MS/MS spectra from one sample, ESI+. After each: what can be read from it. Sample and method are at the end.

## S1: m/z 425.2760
214.1290,"12"
213.1232,"100" C10H17N2O3+
185.1652,"12" C10H21N2O+
116.0710,"15" C5H10NO2+
86.0985,"8"
70.0673,"6"
Which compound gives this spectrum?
C21H37N4O5+; most likely C21H36N4O5 as [M+H]+. No structure assigned. Class: Polypeptides. RT = 189 s.
Possible structures for C21H36N4O5 [M+H]+ (probability): 0.23 CC(C)CC(N)C(=O)NC(C(=O)N1CCCC1C(=O)N1CCCC1C(=O)O)C(C)C | 0.04 CCC(C)C(N)C(=O)NC(C(=O)N1CCCC1C(=O)N1CCCC1C(=O)O)C(C)C (in silico) | 0.73 something else

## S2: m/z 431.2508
318.1664,"6" C13H24N3O6+
218.1246,"14"
217.1187,"100" C9H17N2O4+
215.1372,"2"
199.1123,"5" C14H15O+
187.1431,"10"
181.0977,"2"
142.1206,"5"
86.0968,"12" C5H12N+
70.0667,"9"
Identity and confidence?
C19H35N4O7+; most likely C19H34N4O7 as [M+H]+. No structure assigned. Class: Polypeptides. RT = 40 s.
Possible structures for C19H34N4O7 [M+H]+ (probability): 0.20 CCC(C)C(N)C(=O)NC(C(=O)N1CCCC1C(=O)NC(C(=O)O)C(C)O)C(C)O (in silico) | 0.80 something else

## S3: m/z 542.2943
300.1751,"6"
299.1714,"16" C13H23N4O4+
282.1467,"13" C14H16N7+
245.1349,"15"
244.1299,"100"
236.1420,"4"
227.1047,"7" C11H11N6+
187.0883,"4"
186.0862,"19"
169.0647,"4" C12H9O+
168.0746,"15"
158.0982,"4"
147.0750,"21"
130.0494,"7" C5H8NO3+
What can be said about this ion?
C23H40N7O8+; most likely C23H39N7O8 as [M+H]+. No structure assigned. Class: Polypeptides. RT = 115 s.
Possible structures for C23H39N7O8 [M+H]+ (probability): 0.10 CC(C)CC(NC(=O)CNC(=O)C(N)CCC(N)=O)C(=O)N1CCCC1C(=O)NC(CCC(N)=O)C(=O)O (in silico) | 0.03 CCC(C)C(NC(=O)CNC(=O)C(N)CCC(N)=O)C(=O)N1CCCC1C(=O)NC(CCC(N)=O)C(=O)O (in silico) | 0.87 something else

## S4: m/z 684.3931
684.3868,"5" precursor
456.2924,"4"
455.2854,"13"
427.2926,"5" C21H39N4O5+
357.2196,"11"
356.2185,"52"
329.1827,"9" C14H25N4O5+
244.1383,"13"
243.1338,"87" C11H19N2O4+
231.1165,"14"
230.1136,"100" C9H16N3O4+
215.1397,"14" C10H19N2O3+
213.0870,"7" C9H13N2O4+
86.0961,"7" C5H12N+
What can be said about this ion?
C31H54N7O10+; most likely C31H53N7O10 as [M+H]+. No structure assigned. Class: Carboxylic acids and derivatives. RT = 225 s

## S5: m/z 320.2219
166.0872,"19" C9H12NO2+
131.0489,"4" C9H7O+
121.0832,"10"
120.0809,"100" C8H10N+ phenylalanine immonium
103.0510,"3"
95.0838,"3"
Identity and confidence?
Phe-C10:0, C19H29NO3, [M+H]+, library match (level 2). SMILES CCCCCCCCCC(=O)NC(Cc1ccccc1)C(=O)O. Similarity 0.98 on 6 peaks. RT = 412 s

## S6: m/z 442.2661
231.1145,"11"
230.1136,"100" C9H16N3O4+
214.1278,"2"
214.0914,"4"
213.1191,"7" C5H17N4O5+
213.0879,"19" C9H13N2O4+
186.1678,"2"
185.1650,"15" C10H21N2O+
167.0840,"2"
133.0603,"8" C4H9N2O3+
86.0957,"5" C5H12N+
72.0818,"3"
70.0690,"4"
What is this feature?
C20H36N5O6+; most likely C20H35N5O6 as [M+H]+. No structure assigned. RT = 54 s.
Possible structures for C20H35N5O6 [M+H]+ (probability): 0.10 CCC(C)C(N)C(=O)NC(C(=O)N1CCCC1C(=O)NC(CC(N)=O)C(=O)O)C(C)C (in silico) | 0.07 CC(C)CC(N)C(=O)NC(C(=O)N1CCCC1C(=O)NC(CC(N)=O)C(=O)O)C(C)C (in silico) | 0.83 something else

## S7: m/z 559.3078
444.2430,"54"
331.1607,"31" C13H23N4O6+
327.1676,"30"
325.1878,"77" C15H25N4O4+
310.1398,"30" C14H20N3O5+
230.1140,"100" C9H16N3O4+
217.1182,"36" C9H17N2O4+
213.0861,"29"
212.1031,"53" C9H14N3O3+
202.1188,"33" C8H16N3O3+
197.1284,"48" C10H17N2O2+
187.1437,"32" C9H19N2O2+
116.0709,"31" C5H10NO2+
101.0706,"49" C4H9N2O+
What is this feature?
C24H43N6O9+; most likely C24H42N6O9 as [M+H]+. No structure assigned. RT = 64 s.
Possible structures for C24H42N6O9 [M+H]+ (probability): 0.11 CCC(C)C(N)C(=O)NC(C(=O)NC(CCC(N)=O)C(=O)NC(C(=O)N1CCCC1C(=O)O)C(C)O)C(C)O (in silico) | 0.03 CC(C)CC(N)C(=O)NC(C(=O)NC(CCC(N)=O)C(=O)NC(C(=O)N1CCCC1C(=O)O)C(C)O)C(C)O (in silico) | 0.86 something else

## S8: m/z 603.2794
603.2849,"29" precursor
586.2755,"27"
585.2714,"100" C26H34FN10O5+
409.2092,"30"
338.1351,"72"
244.1292,"26" C10H18N3O4+
227.1037,"17"
209.0929,"40"
208.1074,"63"
201.1239,"17" C9H17N2O3+
183.1129,"27" C9H15N2O2+
181.0977,"30"
180.1130,"27" C9H14N3O+
102.0548,"26" C4H8NO2+
What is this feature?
Level 4: C26H35FN10O6 | [M+H]+. RT = 181 s

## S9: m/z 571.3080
329.1807,"5" C13H29O9+
244.1346,"2"
243.1342,"25" C11H19N2O4+
231.1178,"11"
230.1133,"100" C9H16N3O4+
225.1238,"3"
216.1416,"2"
215.1388,"37" C10H19N2O3+
213.0872,"9" C9H13N2O4+
197.1286,"4"
133.0615,"4" C4H9N2O3+
70.0668,"2"
Best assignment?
C25H43N6O9+; most likely C25H42N6O9 as [M+H]+. No structure assigned. Class: Polypeptides. RT = 179 s.
Possible structures for C25H42N6O9 [M+H]+ (probability): 0.49 CCC(C)C(NC(=O)C(N)CCC(=O)O)C(=O)NC(C(=O)N1CCCC1C(=O)NC(CC(N)=O)C(=O)O)C(C)C | 0.51 something else

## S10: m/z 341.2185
339.2409,"25"
323.1721,"30"
306.1467,"77"
278.1487,"81"
270.1833,"22"
264.1359,"60"
237.1395,"24"
236.1394,"86" C12H18N3O2+
229.1553,"56" C11H21N2O3+
226.1552,"59" C11H20N3O2+
195.0771,"73" C9H11N2O3+
129.1021,"100" C6H13N2O+
86.0972,"28" C5H12N+
70.0657,"37" C4H8N+
Best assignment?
C16H29N4O4+; most likely C16H28N4O4 as [M+H]+. No structure assigned. RT = 222 s

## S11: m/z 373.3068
356.2995,"25"
355.2961,"100" C20H39N2O3+
310.2769,"5"
293.2621,"6"
292.2647,"26" C19H34NO+
191.1782,"7"
147.1140,"45"
135.1153,"6"
131.0893,"4"
130.0862,"92" C6H12NO2+
129.1022,"12" C6H13N2O+
109.1007,"6" C8H13+
85.0846,"11"
84.0812,"81" C5H10N+
What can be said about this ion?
C20H41N2O4+; most likely C20H40N2O4 as [M+H]+. No structure assigned. RT = 323 s

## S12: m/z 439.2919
439.2933,"2" precursor
327.2108,"14"
326.2072,"74" C16H28N3O4+
230.1578,"14"
229.1541,"100" C11H21N2O3+
211.1443,"15" C11H19N2O2+
195.1128,"3"
184.1525,"3"
183.1489,"19" C10H19N2O+
155.1550,"2"
126.0544,"9" C6H8NO2+
98.0601,"7" C5H8NO+
86.0966,"6" C5H12N+
70.0663,"15"
What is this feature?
C22H39N4O5+; most likely C22H38N4O5 as [M+H]+. No structure assigned. Class: Polypeptides. RT = 228 s.
Possible structures for C22H38N4O5 [M+H]+ (probability): 0.09 CC(C)CC(N)C(=O)N1CCCC1C(=O)N1CCCC1C(=O)NC(CC(C)C)C(=O)O | 0.07 CCC(C)C(N)C(=O)N1CCCC1C(=O)N1CCCC1C(=O)NC(CC(C)C)C(=O)O (in silico) | 0.04 CCC(C)C(NC(=O)C1CCCN1C(=O)C1CCCN1C(=O)C(N)CC(C)C)C(=O)O (in silico) | 0.04 CCC(C)C(N)C(=O)N1CCCC1C(=O)N1CCCC1C(=O)NC(C(=O)O)C(C)CC (in silico) | 0.76 something else

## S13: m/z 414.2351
246.1369,"4"
245.1281,"8"
244.1293,"100" C10H18N3O4+
227.1013,"13" C8H13N5O3+•
148.0766,"4"
147.0767,"63" C5H11N2O3+
143.1178,"25" C7H15N2O+
130.0480,"17"
86.0945,"4"
70.0669,"5"
What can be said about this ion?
C18H32N5O6+; most likely C18H31N5O6 as [M+H]+. No structure assigned. Class: Polypeptides. RT = 74 s.
Possible structures for C18H31N5O6 [M+H]+ (probability): 0.06 CC(C)CC(NC(=O)CN)C(=O)N1CCCC1C(=O)NC(CCC(N)=O)C(=O)O (in silico) | 0.05 CCC(C)C(NC(=O)CN)C(=O)N1CCCC1C(=O)NC(CCC(N)=O)C(=O)O (in silico) | 0.89 something else

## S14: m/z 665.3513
622.0291,"44"
406.1994,"24" C22H30O7+•
389.2037,"24" C16H29N4O7+
372.1776,"27" C16H26N3O7+
371.1917,"26"
354.1655,"19" C16H24N3O6+
277.1557,"57" C15H21N2O3+
260.1598,"29" C11H22N3O4+
258.1089,"31" C10H16N3O5+
249.1602,"100" C14H21N2O2+
243.1335,"65" C11H19N2O4+
242.1502,"42" C11H20N3O3+
240.0993,"47" C12H16O5+•
136.0752,"71" C8H10NO+
Which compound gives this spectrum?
C31H49N6O10+; most likely C31H48N6O10 as [M+H]+. No structure assigned. Class: Carboxylic acids and derivatives. RT = 226 s.
Possible structures for C31H48N6O10 [M+H]+ (probability): 0.07 CC(C)CC(NC(=O)C(CCC(N)=O)NC(=O)C(CCC(=O)O)NC(=O)C(CC(C)C)NC(=O)C(N)Cc1ccc(O)cc1)C(=O)O (in silico) | 0.04 CCC(C)C(NC(=O)C(CCC(N)=O)NC(=O)C(CCC(=O)O)NC(=O)C(CC(C)C)NC(=O)C(N)Cc1ccc(O)cc1)C(=O)O (in silico) | 0.03 CCC(C)C(NC(=O)C(N)Cc1ccc(O)cc1)C(=O)NC(CCC(=O)O)C(=O)NC(CCC(N)=O)C(=O)NC(CC(C)C)C(=O)O (in silico) | 0.86 something else

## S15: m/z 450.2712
450.2709,"30" precursor
352.2031,"13"
351.2017,"41" C17H27N4O4+
247.1405,"7" C9H19N4O4+
219.1486,"37" C13H19N2O+
205.1360,"9"
204.1338,"100" C8H18N3O3+
187.1077,"8" C8H15N2O3+
186.1237,"19" C8H16N3O2+
147.1134,"33" C6H15N2O2+
130.0866,"18" C6H12NO2+
129.1028,"38" C6H13N2O+
120.0802,"76" C8H10N+
84.0810,"7" C5H10N+
Which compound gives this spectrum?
C22H36N5O5+; most likely C22H35N5O5 as [M+H]+. No structure assigned. Class: Polypeptides. RT = 47 s.
Possible structures for C22H35N5O5 [M+H]+ (probability): 0.22 CC(C)C(N)C(=O)NC(Cc1ccccc1)C(=O)NCC(=O)NC(CCCCN)C(=O)O (in silico) | 0.78 something else

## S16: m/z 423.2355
423.2333,"15" precursor
366.2140,"4" C17H28N5O4+
269.1592,"5"
250.1560,"3"
240.1716,"3"
183.1498,"4" C10H19N2O+
157.0797,"6"
156.0770,"100" C6H10N3O2+
155.0816,"54" C7H11N2O2+
128.0904,"5"
127.0867,"50" C6H11N2O+
111.0724,"2"
110.0716,"29" C5H8N3+
70.0661,"4"
What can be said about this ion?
C19H31N6O5+; most likely C19H30N6O5 as [M+H]+. No structure assigned. Class: Polypeptides. RT = 25 s.
Possible structures for C19H30N6O5 [M+H]+ (probability): 0.19 CC(C)CC(NC(=O)C1CCCN1C(=O)CN)C(=O)NC(Cc1cnc[nH]1)C(=O)O (in silico) | 0.03 CCC(C)C(NC(=O)C1CCCN1C(=O)CN)C(=O)NC(Cc1cnc[nH]1)C(=O)O (in silico) | 0.78 something else

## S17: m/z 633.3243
389.2187,"29"
373.1744,"7"
356.1517,"8"
355.1614,"23" C15H23N4O6+
261.1598,"30" C15H21N2O2+
246.1156,"9"
245.1130,"100" C10H17N2O5+
242.1510,"8"
233.1654,"49" C14H21N2O+
209.0931,"12" C10H13N2O3+
181.0960,"8"
148.0606,"9" C5H10NO4+
120.0815,"24" C8H10N+
101.0714,"23" C4H9N2O+
Which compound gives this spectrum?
C30H45N6O9+; most likely C30H44N6O9 as [M+H]+. No structure assigned. Class: Polypeptides. RT = 206 s.
Possible structures for C30H44N6O9 [M+H]+ (probability): 0.10 CC(C)CC(NC(=O)C(N)Cc1ccccc1)C(=O)NC(CCC(N)=O)C(=O)N1CCCC1C(=O)NC(CCC(=O)O)C(=O)O (in silico) | 0.03 CCC(C)C(NC(=O)C(N)Cc1ccccc1)C(=O)NC(CCC(N)=O)C(=O)N1CCCC1C(=O)NC(CCC(=O)O)C(=O)O (in silico) | 0.87 something else

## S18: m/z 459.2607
459.2613,"3" precursor
361.1950,"18"
360.1918,"77" C19H26N3O4+
264.1422,"17"
263.1389,"100" C14H19N2O3+
198.1313,"2"
197.1287,"20" C10H17N2O2+
195.1132,"4" C10H15N2O2+
170.1364,"3"
169.1334,"30" C9H17N2O+
126.0546,"9" C6H8NO2+
98.0602,"6" C5H8NO+
72.0816,"2"
70.0661,"13" C4H8N+
Identity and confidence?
C24H35N4O5+; most likely C24H34N4O5 as [M+H]+. No structure assigned. Class: Polypeptides. RT = 223 s.
Possible structures for C24H34N4O5 [M+H]+ (probability): 0.22 CC(C)C(N)C(=O)N1CCCC1C(=O)N1CCCC1C(=O)NC(Cc1ccccc1)C(=O)O (in silico) | 0.78 something else

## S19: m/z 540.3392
540.3400,"12" precursor
428.2587,"25"
427.2556,"100" C20H35N4O6+
331.2065,"6"
330.2023,"29" C15H28N3O5+
312.1936,"5"
308.1969,"11" C16H26N3O3+
233.1497,"6" C10H21N2O4+
212.1474,"5"
211.1443,"37" C11H19N2O2+
184.1509,"5"
183.1492,"34" C10H19N2O+
126.0550,"8" C6H8NO2+
86.0970,"5" C5H12N+
Identity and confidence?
C26H46N5O7+; most likely C26H45N5O7 as [M+H]+. No structure assigned. Class: Polypeptides. RT = 219 s.
Possible structures for C26H45N5O7 [M+H]+ (probability): 0.46 CCC(C)C(N)C(=O)N1CCCC1C(=O)N1CCCC1C(=O)NC(CC(C)C)C(=O)NC(C(=O)O)C(C)O | 0.04 CCC(C)C(N)C(=O)N1CCCC1C(=O)N1CCCC1C(=O)NC(C(=O)NC(C(=O)O)C(C)O)C(C)CC (in silico) | 0.03 CC(C)CC(N)C(=O)N1CCCC1C(=O)N1CCCC1C(=O)NC(CC(C)C)C(=O)NC(C(=O)O)C(C)O (in silico) | 0.47 something else

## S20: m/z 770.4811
770.4799,"7" precursor
572.3442,"6" C30H46N5O6+
475.2816,"4"
474.2793,"29"
473.2757,"100" C25H37N4O5+
395.2652,"3"
376.2228,"11" C20H30N3O4+
360.1921,"3"
342.1815,"4" C19H24N3O3+
298.2119,"3"
279.1701,"3"
245.1283,"4" C14H17N2O2+
199.1438,"8" C10H19N2O2+
171.1496,"3"
What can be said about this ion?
C40H64N7O8+; most likely C40H63N7O8 as [M+H]+. No structure assigned. Class: Polypeptides. RT = 287 s.
Possible structures for C40H63N7O8 [M+H]+ (probability): 0.15 CC(C)CC(NC(=O)C(Cc1ccccc1)NC(=O)C1CCCN1C(=O)C1CCCN1C(=O)C(NC(=O)C(NC(=O)C(N)C(C)C)C(C)C)C(C)C)C(=O)O (in silico) | 0.85 something else

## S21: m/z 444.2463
245.1324,"19"
244.1292,"100" C10H18N3O4+
244.0939,"3"
230.1127,"20" C9H16N3O4+
227.1008,"11"
213.0871,"6" C9H13N2O4+
198.1247,"4"
185.1669,"3"
174.1328,"3"
173.1288,"28" C8H17N2O2+
147.0764,"39" C5H11N2O3+
130.0488,"11"
86.0978,"5"
70.0674,"4"
What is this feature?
C19H34N5O7+; most likely C19H33N5O7 as [M+H]+. No structure assigned. RT = 60 s.
Possible structures for C19H33N5O7 [M+H]+ (probability): 0.13 CCC(C)C(NC(=O)C(N)CO)C(=O)N1CCCC1C(=O)NC(CCC(N)=O)C(=O)O (in silico) | 0.06 CC(C)CC(NC(=O)C(N)CO)C(=O)N1CCCC1C(=O)NC(CCC(N)=O)C(=O)O (in silico) | 0.81 something else

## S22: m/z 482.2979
482.2977,"17" precursor
367.2352,"11"
357.1493,"5"
310.2115,"16" C16H28N3O3+
286.1751,"20" C13H24N3O4+
217.1341,"11" C13H17N2O+
198.1317,"9"
197.1285,"78" C10H17N2O2+
173.0919,"55" C7H13N2O3+
170.1360,"12"
169.1332,"100" C9H17N2O+
155.0822,"6" C7H11N2O2+
116.0704,"26" C5H10NO2+
70.0657,"8" C4H8N+
Best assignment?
C23H40N5O6+; most likely C23H39N5O6 as [M+H]+. No structure assigned. Class: Polypeptides. RT = 207 s.
Possible structures for C23H39N5O6 [M+H]+ (probability): 0.15 CC(C)CC(NC(=O)C(NC(=O)C1CCCN1)C(C)C)C(=O)NCC(=O)N1CCCC1C(=O)O (in silico) | 0.85 something else

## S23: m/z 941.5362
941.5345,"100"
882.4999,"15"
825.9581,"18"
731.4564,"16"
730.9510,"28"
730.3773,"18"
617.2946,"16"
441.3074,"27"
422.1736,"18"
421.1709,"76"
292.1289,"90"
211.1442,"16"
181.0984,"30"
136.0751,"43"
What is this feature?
Not annotated. RT = 294 s

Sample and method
Source given for the study: food metagenome
Acquired on: maXis
Method: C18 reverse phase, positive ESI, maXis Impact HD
Extract: ethanol-water
Material: food
Study: GFOP - Food - Plate1-26;28
